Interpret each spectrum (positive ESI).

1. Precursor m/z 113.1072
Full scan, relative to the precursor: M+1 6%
- over 50%: 70.0651 [C4H8N+ loss of C2H5N]	96.0806 [C6H10N+ loss of NH3]	113.1071 [C6H13N2+ precursor]
- 5 to 20%: 56.0495 [C3H6N+ loss of C3H7N]	58.0653 [C3H8N+ loss of C3H5N]	72.0807 [C4H10N+ loss of C2H3N]
- up to 5%: 50.9998	67.0544	71.9568	79.0542	81.0571
Annotation: Ion formula C6H13N2+; adduct and structure open. Elutes at 1152 s. Collision energy 40.

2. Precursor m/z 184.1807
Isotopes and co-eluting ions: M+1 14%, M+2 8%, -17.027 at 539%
- over 50%: 72.0807 [C4H10N+ loss of C6H12N2]	113.1071 [C6H13N2+ loss of C4H9N]	184.1814 [C10H22N3+ precursor]
- 20 to 50%: 96.0805 [C6H10N+ loss of C4H12N2]	98.0964 [C6H12N+ loss of C4H10N2]	139.1229 [C8H15N2+ loss of C2H7N]	140.1263	159.0062	161.0215
- 5 to 20%: 70.0651 [C4H8N+ loss of C6H14N2]	97.0760 [C5H9N2+ loss of C5H13N]	105.0331	116.9718	141.1284	141.1397	145.9999	159.9777	161.0011	172.9844	173.9934
Annotation: Ion formula C10H22N3+; adduct and structure open. Elutes at 1152 s. Collision energy 40.
Possible structures for C10H21N3 [M+H]+ (probability): N'-(3,4,5,6-tetrahydro-2H-azepin-7-yl)butane-1,4-diamine, NCCCCNC1=NCCCCC1, p=12% | not listed, p=88%

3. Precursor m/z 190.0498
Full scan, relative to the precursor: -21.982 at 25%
- over 50%: 149.0232 [C8H5O3+ loss of C2H3N]
- 5 to 20%: 98.0599	116.0704	121.0282 [C7H5O2+ loss of C3H3NO]
- up to 5%: 65.0386	121.0393
Annotation: Best ion formula, uncertain: C10H8NO3+. Elutes at 1155 s. Collision energy 40.

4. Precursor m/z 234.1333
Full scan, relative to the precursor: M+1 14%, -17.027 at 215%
- over 50%: 217.1067 [C10H17O5+ loss of NH3]
- 20 to 50%: 111.0440 [C6H7O2+ loss of C4H13NO3]	144.9926	155.0703 [C8H11O3+ loss of C2H9NO2]	173.0811 [C8H13O4+ loss of C2H7NO]	178.1222
- 5 to 20%: 57.0698 [C4H9+ loss of C6H11NO5]	83.0489 [C5H7O+ loss of C5H13NO4]	89.0594 [C4H9O2+ loss of C6H11NO3]	101.0594 [C5H9O2+ loss of C5H11NO3]	217.0839	218.1533
- up to 5%: 112.0729	129.0542	199.0953
Annotation: Ion formula C10H20NO5+; adduct and structure open. Elutes at 1151 s. Collision energy 40.

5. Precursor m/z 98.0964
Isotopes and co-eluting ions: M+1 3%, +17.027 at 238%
- over 50%: 98.0963 [C6H12N+ precursor]
- 5 to 20%: 55.0544 [C4H7+ loss of C2H5N]	56.0496 [C3H6N+ loss of C3H6]	70.0651 [C4H8N+ loss of C2H4]	79.0540	81.0697 [C6H9+ loss of NH3]
- up to 5%: 71.0853 [C5H11+ loss of HCN]	83.0724
Annotation: Ion formula C6H12N+; adduct and structure open. Possibly an in-source product of scan 2. Elutes at 1153 s. Collision energy 40.

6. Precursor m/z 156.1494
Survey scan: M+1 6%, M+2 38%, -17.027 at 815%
- over 50%: 113.1071 [C6H13N2+ loss of C2H5N]
- 5 to 20%: 70.0650 [C4H8N+ loss of C4H10N2]	96.0806 [C6H10N+ loss of C2H8N2]
- up to 5%: 58.0653 [C3H8N+ loss of C5H10N2]	139.1231	156.1498 [C8H18N3+ precursor]
Annotation: Ion C8H18N3+, likely [M+H]+ of C8H17N3; structure open. Elutes at 1150 s. Collision energy 40.
Possible structures for C8H17N3 [M+H]+ (probability): 1-[2-(aziridin-1-yl)ethyl]piperazine, C1CN(CCN2CC2)CCN1, p=10% | not listed, p=90%

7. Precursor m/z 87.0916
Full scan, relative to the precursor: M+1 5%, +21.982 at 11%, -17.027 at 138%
- over 50%: 70.0651 [C4H8N+ loss of NH3]
- 20 to 50%: 87.0916 [C4H11N2+ precursor]
- up to 5%: 53.0388	58.0653
Annotation: Ion formula C4H11N2+; adduct and structure open. Another ion of the same compound would help confirm this. Elutes at 1152 s. Collision energy 40.

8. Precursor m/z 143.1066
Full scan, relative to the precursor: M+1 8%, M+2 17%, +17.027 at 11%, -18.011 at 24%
- over 50%: 55.0543 [C4H7+ loss of C4H8O2]	59.0492 [C3H7O+ loss of C5H8O]	97.1010 [C7H13+ loss of CH2O2]	100.1117	120.0236	143.1069 [C8H15O2+ precursor]
- 20 to 50%: 72.0807	83.0855 [C6H11+ loss of C2H4O2]
- 5 to 20%: 54.9539	57.0086	57.0701 [C4H9+ loss of C4H6O2]	69.0214	69.0698 [C5H9+ loss of C3H6O2]	71.0491 [C4H7O+ loss of C4H8O]	97.0075	98.0969	107.0849 [C8H11+ loss of 2 H2O]	125.0964 [C8H13O+ loss of H2O]
Annotation: Ion formula C8H15O2+; adduct and structure open. Elutes at 1150 s. Collision energy 40.

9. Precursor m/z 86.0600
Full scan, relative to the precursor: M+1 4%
- over 50%: 86.0599 [C4H8NO+ precursor]
- 5 to 20%: 69.0334 [C4H5O+ loss of NH3]
- up to 5%: 58.0652 [C3H8N+ loss of CO]	68.0494 [C4H6N+ loss of H2O]	69.0572	70.0650	71.0602
Annotation: Ion formula C4H8NO+; adduct and structure open. Elutes at 1153 s. Collision energy 40.

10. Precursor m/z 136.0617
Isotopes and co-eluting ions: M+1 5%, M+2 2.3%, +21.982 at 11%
- over 50%: 136.0617 [C5H6N5+ precursor]
- up to 5%: 60.0559	65.9213	94.0400 [C4H4N3+ loss of CH2N2]	109.0107	119.0352 [C5H3N4+ loss of NH3]	130.9334
Annotation: Ion formula C5H6N5+; adduct and structure open. Elutes at 1155 s. Collision energy 40.

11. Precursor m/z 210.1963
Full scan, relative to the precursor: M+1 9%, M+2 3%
- over 50%: 139.1228 [C8H15N2+ loss of C4H9N]
- 20 to 50%: 167.1541 [C10H19N2+ loss of C2H5N]
- 5 to 20%: 70.0651 [C4H8N+ loss of C8H16N2]	72.0806 [C4H10N+ loss of C8H14N2]	88.0755	97.0759 [C5H9N2+ loss of C7H15N]	98.0964 [C6H12N+ loss of C6H12N2]	100.1118 [C6H14N+ loss of C6H10N2]	106.0860	111.0915 [C6H11N2+ loss of C6H13N]	125.1072 [C7H13N2+ loss of C5H11N]	210.1975 [C12H24N3+ precursor]
- up to 5%: 96.0808	118.0860	122.0962	123.0106
Annotation: Ion formula C12H24N3+; adduct and structure open. Elutes at 1151 s. Collision energy 40.

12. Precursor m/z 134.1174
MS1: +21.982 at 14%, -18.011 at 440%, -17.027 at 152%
- over 50%: 72.0807 [C4H10N+ loss of C2H6O2]
- 20 to 50%: 74.0236	88.0391
- 5 to 20%: 86.0966 [C5H12N+ loss of CH4O2]	134.1178 [C6H16NO2+ precursor]
- up to 5%: 78.0567	82.8671
Annotation: Ion C6H16NO2+, likely [M+H]+ of C6H15NO2; structure open. Elutes at 1155 s. Collision energy 40.
Possible structures for C6H15NO2 [M+H]+ (probability): 2-(propylamino)propane-1,1-diol, CCCNC(C)C(O)O, p=10% | not listed, p=90%

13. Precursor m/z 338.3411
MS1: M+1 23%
- over 50%: 338.3423 [C22H44NO+ precursor]
- 20 to 50%: 69.0700 [C5H9+]	83.0854 [C6H11+]	97.1014 [C7H13+]	321.3144 [C22H41O+ loss of NH3]
- 5 to 20%: 55.0544 [C4H7+]	57.0701 [C4H9+]	81.0698 [C6H9+]	95.0856 [C7H11+]	107.0853 [C8H11+]	111.0806 [C7H11O+]	111.1169 [C8H15+]	114.0919 [C6H12NO+]	125.1317 [C9H17+]	135.1167 [C10H15+]	210.2247	292.9463	296.9196	303.3064
Annotation: Ion formula C22H44NO+; adduct and structure open. Elutes at 1153 s. Collision energy 40.

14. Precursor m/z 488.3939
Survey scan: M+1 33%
- over 50%: 327.2527 [C19H35O4+ loss of C8H19NO2]
- 20 to 50%: 57.0700 [C4H9+]	127.1115 [C8H15O+]
- 5 to 20%: 68.9599	140.9165	231.7806
Annotation: Best ion formula, uncertain: C27H54NO6+. Elutes at 1152 s. Collision energy 40.

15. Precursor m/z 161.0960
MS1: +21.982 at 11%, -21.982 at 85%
- over 50%: 161.0959 [C11H13O+ precursor]
- 20 to 50%: 133.0648 [C9H9O+ loss of C2H4]
- 5 to 20%: 91.0541 [C7H7+ loss of C4H6O]	105.0696 [C8H9+ loss of C3H4O]	133.1010 [C10H13+ loss of CO]	146.0722 [C10H10O+•]
- up to 5%: 78.9304	79.0541 [C6H7+ loss of C5H6O]	101.0600	117.0697 [C9H9+ loss of C2H4O]	118.0409	119.0850 [C9H11+ loss of C2H2O]	119.9571	129.0537	143.0847 [C11H11+ loss of H2O]
Annotation: Ion formula C11H13O+; adduct and structure open. May be an in-source fragment. Elutes at 1153 s. Collision energy 40.

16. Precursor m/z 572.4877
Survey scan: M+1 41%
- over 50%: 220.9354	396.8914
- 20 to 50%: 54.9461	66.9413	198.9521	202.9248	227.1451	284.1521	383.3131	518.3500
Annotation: triacylglycerol; TG 30:0; C33H62O6; [M+NH4]+. Elutes at 1151 s. Collision energy 40.

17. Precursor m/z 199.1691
- over 50%: 69.0698 [C5H9+ loss of C7H14O2]	111.1164 [C8H15+ loss of C4H8O2]
- 20 to 50%: 180.9422	190.0276
- 5 to 20%: 55.0543 [C4H7+ loss of C8H16O2]	56.0316	145.0258	158.1568	158.9609	161.9736	163.0177	190.0465
Annotation: Ion formula C12H23O2+; adduct and structure open. Elutes at 1150 s. Collision energy 40.

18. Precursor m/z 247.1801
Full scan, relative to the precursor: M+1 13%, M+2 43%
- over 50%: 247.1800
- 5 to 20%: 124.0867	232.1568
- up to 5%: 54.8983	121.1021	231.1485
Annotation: Unknown. Elutes at 1155 s. Collision energy 40.

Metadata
Instrument: Thermo Q Exactive HF-X Orbitrap
Study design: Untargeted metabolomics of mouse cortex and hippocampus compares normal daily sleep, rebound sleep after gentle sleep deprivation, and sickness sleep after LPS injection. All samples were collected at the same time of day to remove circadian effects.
Method: data-dependent MS/MS, positive mode
Run type: pooled QC
Run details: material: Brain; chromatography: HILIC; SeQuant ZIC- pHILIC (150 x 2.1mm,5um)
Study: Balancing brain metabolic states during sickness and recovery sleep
